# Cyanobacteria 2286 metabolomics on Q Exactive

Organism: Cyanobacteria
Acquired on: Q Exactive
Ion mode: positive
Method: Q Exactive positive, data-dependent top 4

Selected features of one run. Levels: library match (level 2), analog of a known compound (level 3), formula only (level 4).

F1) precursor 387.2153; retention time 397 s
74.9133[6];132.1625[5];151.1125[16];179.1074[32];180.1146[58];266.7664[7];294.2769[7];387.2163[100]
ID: Peaks explained: 179.1074 C11H15O2+, 151.1125 C10H15O+. Likely formula C23H30O5 ([M+H]+, ion C23H31O5+). (p = 0.95).
Candidates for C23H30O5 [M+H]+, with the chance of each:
  CCc1oc(C(C)C(=O)C(C)c2oc(CC)c(C)c(=O)c2C)c(C)c(=O)c1C (in silico): 17%
  something else: 83%

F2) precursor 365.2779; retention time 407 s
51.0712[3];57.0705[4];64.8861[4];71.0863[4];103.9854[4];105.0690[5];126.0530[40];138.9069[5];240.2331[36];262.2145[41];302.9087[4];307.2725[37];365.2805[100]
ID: Peaks explained: 307.2725 C17H36N2NaO+, 262.2145 C15H29NNaO+, 240.2331 C15H30NO+, 126.0530 C4H9NNaO2+, 71.0863 C5H11+, 57.0705 C4H9+. Lauramidopropyl betaine, CCCCCCCCCCCC(=O)NCCC[N+](C)(C)CC(=O)[O-] or a close isomer (C19H38N2O3, [M+Na]+). (p = 0.92).
Candidates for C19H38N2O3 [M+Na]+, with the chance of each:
  Lauramidopropyl betaine, CCCCCCCCCCCC(=O)NCCC[N+](C)(C)CC(=O)[O-]: 92%
  something else: 8%

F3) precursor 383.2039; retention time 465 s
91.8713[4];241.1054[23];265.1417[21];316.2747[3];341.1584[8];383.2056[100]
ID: Composition C18H32NaO7+; not identified further. (p = 0.90)

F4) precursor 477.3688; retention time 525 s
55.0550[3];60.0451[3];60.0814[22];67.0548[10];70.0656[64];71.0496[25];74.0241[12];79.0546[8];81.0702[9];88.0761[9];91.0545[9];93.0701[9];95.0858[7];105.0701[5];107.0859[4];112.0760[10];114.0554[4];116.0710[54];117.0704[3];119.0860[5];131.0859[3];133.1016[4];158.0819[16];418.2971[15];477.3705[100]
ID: Fragment formulas: 116.0710 C5H10NO2+, 71.0496 C4H7O+, 70.0656 C4H8N+. Composition C28H49N2O4+; not identified further. Likely class: Carboxylic acids and derivatives. (p = 0.99)

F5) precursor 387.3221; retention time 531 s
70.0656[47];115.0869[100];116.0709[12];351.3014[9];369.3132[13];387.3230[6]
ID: Losses: H2O (water) to 369.3132, H4O2 (two waters) to 351.3014. Tentative: 3-hydroxyhexadecanoyl ornithine (C21H42N2O4, [M+H]+), CCCCCCCCCCCCCC(O)CC(=O)NC(CCCN)C(=O)O, or a close isomer. The spectrum does not place double bonds or branches.

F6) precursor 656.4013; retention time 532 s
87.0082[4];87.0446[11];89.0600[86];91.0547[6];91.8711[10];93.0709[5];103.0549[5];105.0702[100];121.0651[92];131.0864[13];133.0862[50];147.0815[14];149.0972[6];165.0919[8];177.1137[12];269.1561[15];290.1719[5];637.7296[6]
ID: Assigned ions: 133.0862 C6H13O3+, 121.0651 C8H9O+, 105.0702 C8H9+, 89.0600 C4H9O2+. Likely formula C34H54O11 ([M+NH4]+, ion C34H58NO11+). (p = 0.96).
Candidates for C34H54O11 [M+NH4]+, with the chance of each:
  CC(c1ccccc1)c1ccc(OCCOCCOCCOCCOCCOCCOCCOCCOCCOCCO)cc1 (in silico): 8%
  CC(c1ccccc1)c1ccccc1OCCOCCOCCOCCOCCOCCOCCOCCOCCOCCO (in silico): 3%
  something else: 89%

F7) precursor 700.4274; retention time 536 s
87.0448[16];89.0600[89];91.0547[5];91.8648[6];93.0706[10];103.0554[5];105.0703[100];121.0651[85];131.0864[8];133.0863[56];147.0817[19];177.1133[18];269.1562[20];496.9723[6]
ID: Fragment formulas: 133.0863 C6H13O3+, 121.0651 C8H9O+, 105.0703 C8H9+, 89.0600 C4H9O2+. Likely formula C36H58O12 ([M+NH4]+, ion C36H62NO12+). (p = 0.95)

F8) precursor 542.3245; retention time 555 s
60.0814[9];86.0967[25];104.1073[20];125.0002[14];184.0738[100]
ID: Fragments: 184.0738 C5H15NO4P+, 125.0002 C2H6O4P+, 104.1073 C5H14NO+, 86.0967 C5H12N+. Fragments are those of a lysophosphatidylcholine. Mass fits LPC 20:5, C28H48NO7P, as [M+H]+.
